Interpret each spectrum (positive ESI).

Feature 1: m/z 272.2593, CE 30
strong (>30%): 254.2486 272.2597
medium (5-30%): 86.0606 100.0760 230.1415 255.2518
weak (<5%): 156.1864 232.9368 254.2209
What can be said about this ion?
Ion formula C16H34NO2+; adduct and structure open. May be an in-source fragment. RT 5.2 min.
Peak formulas, by exact mass: 86.0606 C4H8NO+; 100.0760 C5H10NO+; 254.2486 C16H32NO+; 272.2597 C16H34NO2+ (precursor)

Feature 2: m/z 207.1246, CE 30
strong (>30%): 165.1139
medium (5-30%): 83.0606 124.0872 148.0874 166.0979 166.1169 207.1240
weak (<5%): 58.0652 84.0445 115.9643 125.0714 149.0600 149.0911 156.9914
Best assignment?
Ion C10H15N4O+, likely [M+H]+ of C10H14N4O; structure open. RT 4.6 min.
Peak formulas, by exact mass: 83.0606 C4H7N2+; 84.0445 C4H6NO+; 124.0872 C6H10N3+; 148.0874 C8H10N3+; 165.1139 C8H13N4+; 166.0979 C8H12N3O+; 207.1240 C10H15N4O+ (precursor)

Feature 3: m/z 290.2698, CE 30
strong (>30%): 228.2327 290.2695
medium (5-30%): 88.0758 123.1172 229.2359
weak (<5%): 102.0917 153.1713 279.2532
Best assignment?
Ion formula C16H36NO3+; adduct and structure open. RT 4.8 min.
Peak formulas, by exact mass: 88.0758 C4H10NO+; 102.0917 C5H12NO+; 123.1172 C9H15+; 228.2327 C14H30NO+; 290.2695 C16H36NO3+ (precursor)

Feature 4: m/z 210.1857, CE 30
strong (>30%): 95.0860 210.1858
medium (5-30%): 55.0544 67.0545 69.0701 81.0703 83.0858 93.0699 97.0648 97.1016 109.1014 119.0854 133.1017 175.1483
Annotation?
Ion formula C13H24NO+; adduct and structure open. RT 5.3 min.
Peak formulas, by exact mass: 55.0544 C4H7+; 67.0545 C5H7+; 69.0701 C5H9+; 81.0703 C6H9+; 83.0858 C6H11+; 93.0699 C7H9+; 95.0860 C7H11+; 97.0648 C6H9O+; 97.1016 C7H13+; 109.1014 C8H13+; 133.1017 C10H13+; 175.1483 C13H19+; 210.1858 C13H24NO+ (precursor)

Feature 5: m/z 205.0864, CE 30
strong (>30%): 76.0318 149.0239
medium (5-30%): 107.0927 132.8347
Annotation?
Ion formula C12H13O3+; adduct and structure open. RT 4.6 min.
Structure candidates for C12H14O4 [M+H-H2O]+, most likely first: Monobutyl phthalate, CCCCOC(=O)c1ccccc1C(=O)O: 12%; not listed: 88%
Peak formulas, by exact mass: 76.0318 C6H4+•; 149.0239 C8H5O3+

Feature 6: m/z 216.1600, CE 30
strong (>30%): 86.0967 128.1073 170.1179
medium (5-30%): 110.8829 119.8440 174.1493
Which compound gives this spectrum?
Best structure, with high confidence: Ethyl 3-(N-butylacetamido)propionate, CCCCN(CCC(=O)OCC)C(C)=O (C11H21NO3, [M+H]+). Class: Carboxylic acids and derivatives. RT 5.1 min.
Structure candidates for C11H21NO3 [M+H]+, most likely first: Ethyl 3-(N-butylacetamido)propionate, CCCCN(CCC(=O)OCC)C(C)=O: 96%; not listed: 4%
Peak formulas, by exact mass: 86.0967 C5H12N+; 128.1073 C7H14NO+ from *CN(CCCC)C(C)=O; 170.1179 C9H16NO2+; 174.1493 C9H20NO2+

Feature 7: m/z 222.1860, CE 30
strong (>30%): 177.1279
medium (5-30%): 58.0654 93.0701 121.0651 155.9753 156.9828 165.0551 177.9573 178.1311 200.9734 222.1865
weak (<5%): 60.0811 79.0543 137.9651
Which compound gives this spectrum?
Ion formula C14H24NO+; adduct and structure open. RT 4.5 min.
Peak formulas, by exact mass: 58.0654 C3H8N+; 60.0811 C3H10N+; 93.0701 C7H9+; 121.0651 C8H9O+; 177.1279 C12H17O+; 222.1865 C14H24NO+ (precursor)

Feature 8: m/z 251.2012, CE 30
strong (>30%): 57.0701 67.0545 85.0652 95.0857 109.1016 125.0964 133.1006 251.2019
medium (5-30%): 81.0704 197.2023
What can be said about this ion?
Ion formula C16H27O2+; adduct and structure open. RT 5.1 min.
Peak formulas, by exact mass: 57.0701 C4H9+; 67.0545 C5H7+; 81.0704 C6H9+; 85.0652 C5H9O+; 95.0857 C7H11+; 109.1016 C8H13+; 125.0964 C8H13O+; 133.1006 C10H13+; 251.2019 C16H27O2+ (precursor)

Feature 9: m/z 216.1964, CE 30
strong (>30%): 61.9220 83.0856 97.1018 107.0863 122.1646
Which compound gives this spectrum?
Ion formula C12H26NO2+; adduct and structure open. RT 4.8 min.
Peak formulas, by exact mass: 83.0856 C6H11+; 97.1018 C7H13+; 107.0863 C8H11+

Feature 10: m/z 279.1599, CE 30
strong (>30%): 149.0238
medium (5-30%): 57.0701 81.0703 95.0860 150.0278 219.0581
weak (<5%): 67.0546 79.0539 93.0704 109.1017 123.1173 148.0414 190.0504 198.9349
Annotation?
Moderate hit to Dibutyl phthalate, CCCCOC(=O)c1ccccc1C(=O)OCCCC; C16H22O4 as [M+H]+. The formula is firmer than the structure. The isomer Diisobutyl phthalate (CC(C)COC(=O)c1ccccc1C(=O)OCC(C)C) fits about as well. Compound class: Benzenoids / Benzene and substituted derivatives. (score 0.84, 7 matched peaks). RT 4.4 min.
Peak formulas, by exact mass: 57.0701 C4H9+; 67.0546 C5H7+; 79.0539 C6H7+; 81.0703 C6H9+; 95.0860 C7H11+; 109.1017 C8H13+; 123.1173 C9H15+; 149.0238 C8H5O3+

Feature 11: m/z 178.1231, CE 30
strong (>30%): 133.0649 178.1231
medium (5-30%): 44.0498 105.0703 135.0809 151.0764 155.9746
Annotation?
Ion formula C11H16NO+; adduct and structure open. RT 4.7 min.
Peak formulas, by exact mass: 44.0498 C2H6N+; 105.0703 C8H9+; 133.0649 C9H9O+; 135.0809 C9H11O+; 178.1231 C11H16NO+ (precursor)

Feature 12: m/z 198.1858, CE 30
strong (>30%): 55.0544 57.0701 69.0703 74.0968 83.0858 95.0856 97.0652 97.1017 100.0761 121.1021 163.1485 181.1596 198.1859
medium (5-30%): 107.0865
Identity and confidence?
Ion formula C12H24NO+; adduct and structure open. RT 5.0 min.
Peak formulas, by exact mass: 55.0544 C4H7+; 57.0701 C4H9+; 69.0703 C5H9+; 74.0968 C4H12N+; 83.0858 C6H11+; 95.0856 C7H11+; 97.0652 C6H9O+; 97.1017 C7H13+; 100.0761 C5H10NO+; 107.0865 C8H11+; 121.1021 C9H13+; 163.1485 C12H19+; 181.1596 C12H21O+; 198.1859 C12H24NO+ (precursor)

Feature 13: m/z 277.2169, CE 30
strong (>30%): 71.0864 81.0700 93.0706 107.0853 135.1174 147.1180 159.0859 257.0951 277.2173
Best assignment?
Ion formula C18H29O2+; adduct and structure open. Class: Fatty Acyls. RT 5.0 min.
Peak formulas, by exact mass: 71.0864 C5H11+; 81.0700 C6H9+; 93.0706 C7H9+; 107.0853 C8H11+; 135.1174 C10H15+; 147.1180 C11H15+; 277.2173 C18H29O2+ (precursor)

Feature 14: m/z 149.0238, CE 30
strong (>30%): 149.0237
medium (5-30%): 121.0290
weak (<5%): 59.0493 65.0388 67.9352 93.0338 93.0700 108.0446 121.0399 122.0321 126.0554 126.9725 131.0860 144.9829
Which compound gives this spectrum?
Ion formula C8H5O3+; adduct and structure open. May be an in-source fragment. RT 4.4 min.
Peak formulas, by exact mass: 65.0388 C5H5+; 93.0338 C6H5O+; 121.0290 C7H5O2+; 149.0237 C8H5O3+ (precursor)

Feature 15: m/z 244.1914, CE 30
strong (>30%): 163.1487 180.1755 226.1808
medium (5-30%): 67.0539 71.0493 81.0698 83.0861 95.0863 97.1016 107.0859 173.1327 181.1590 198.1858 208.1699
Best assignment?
Ion C13H26NO3+, likely [M+H]+ of C13H25NO3; structure open. Class: Fatty Acyls. RT 4.9 min.
Structure candidates for C13H25NO3 [M+H]+, most likely first: 13-amino-13-oxotridecanoic acid, NC(=O)CCCCCCCCCCCC(=O)O (in silico): 21%; not listed: 79%
Peak formulas, by exact mass: 67.0539 C5H7+; 71.0493 C4H7O+; 81.0698 C6H9+; 83.0861 C6H11+; 95.0863 C7H11+; 97.1016 C7H13+; 107.0859 C8H11+; 163.1487 C12H19+; 173.1327 C13H17+; 180.1755 C12H22N+; 181.1590 C12H21O+; 198.1858 C12H24NO+; 208.1699 C13H22NO+; 226.1808 C13H24NO2+

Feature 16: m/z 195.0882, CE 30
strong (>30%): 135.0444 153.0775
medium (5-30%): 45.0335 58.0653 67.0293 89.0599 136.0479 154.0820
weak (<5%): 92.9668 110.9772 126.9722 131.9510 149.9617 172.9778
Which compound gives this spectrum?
Ion formula C8H11N4O2+; adduct and structure open. RT 4.1 min.
Peak formulas, by exact mass: 45.0335 C2H5O+; 58.0653 C3H8N+; 67.0293 C3H3N2+; 153.0775 C6H9N4O+

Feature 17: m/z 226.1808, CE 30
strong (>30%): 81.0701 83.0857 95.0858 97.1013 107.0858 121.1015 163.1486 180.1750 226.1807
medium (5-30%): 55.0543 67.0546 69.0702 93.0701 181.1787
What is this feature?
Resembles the [M+H-H2O]+ spectrum of FA 13:1;O2 (m/z 227.1642); the precursor differs by +HN -O. 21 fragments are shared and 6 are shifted. That gives C13H24NO2+. Reads as O replaced by NH (such as acid to amide). The scaffold is a hypothesis. Possibly an in-source product of scan 15. RT 4.9 min.
Peak formulas, by exact mass: 55.0543 C4H7+; 67.0546 C5H7+; 69.0702 C5H9+; 81.0701 C6H9+; 83.0857 C6H11+; 93.0701 C7H9+; 95.0858 C7H11+; 97.1013 C7H13+; 107.0858 C8H11+; 121.1015 C9H13+; 163.1486 C12H19+; 180.1750 C12H22N+; 226.1807 C13H24NO2+ (precursor)

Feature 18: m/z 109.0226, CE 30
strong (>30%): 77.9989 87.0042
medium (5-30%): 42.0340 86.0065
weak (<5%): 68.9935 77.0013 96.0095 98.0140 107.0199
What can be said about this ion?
Not annotated. RT 4.3 min.

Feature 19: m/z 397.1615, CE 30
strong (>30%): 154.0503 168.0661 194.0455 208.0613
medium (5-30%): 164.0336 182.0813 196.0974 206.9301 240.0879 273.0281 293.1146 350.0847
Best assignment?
Ion formula C18H25N2O8+; adduct and structure open. RT 4.9 min.
Peak formulas, by exact mass: 154.0503 C7H8NO3+; 168.0661 C8H10NO3+; 182.0813 C9H12NO3+; 194.0455 C9H8NO4+; 196.0974 C10H14NO3+; 208.0613 C10H10NO4+; 240.0879 C11H14NO5+; 293.1146 C14H17N2O5+

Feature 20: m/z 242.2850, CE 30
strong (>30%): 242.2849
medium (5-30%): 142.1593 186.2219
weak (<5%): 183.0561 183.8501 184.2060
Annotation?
Ion formula C16H36N+; adduct and structure open. Class: Organonitrogen compounds. RT 5.0 min.
Peak formulas, by exact mass: 142.1593 C9H20N+; 184.2060 C12H26N+; 186.2219 C12H28N+; 242.2849 C16H36N+ (precursor)

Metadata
Acquired on: Thermo Orbitrap Exploris 120
Material: sterilized milk culture
Treatment: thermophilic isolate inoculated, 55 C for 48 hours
Strain: isolate GR1
Method: positive ion mode
Group: thermophile
Sample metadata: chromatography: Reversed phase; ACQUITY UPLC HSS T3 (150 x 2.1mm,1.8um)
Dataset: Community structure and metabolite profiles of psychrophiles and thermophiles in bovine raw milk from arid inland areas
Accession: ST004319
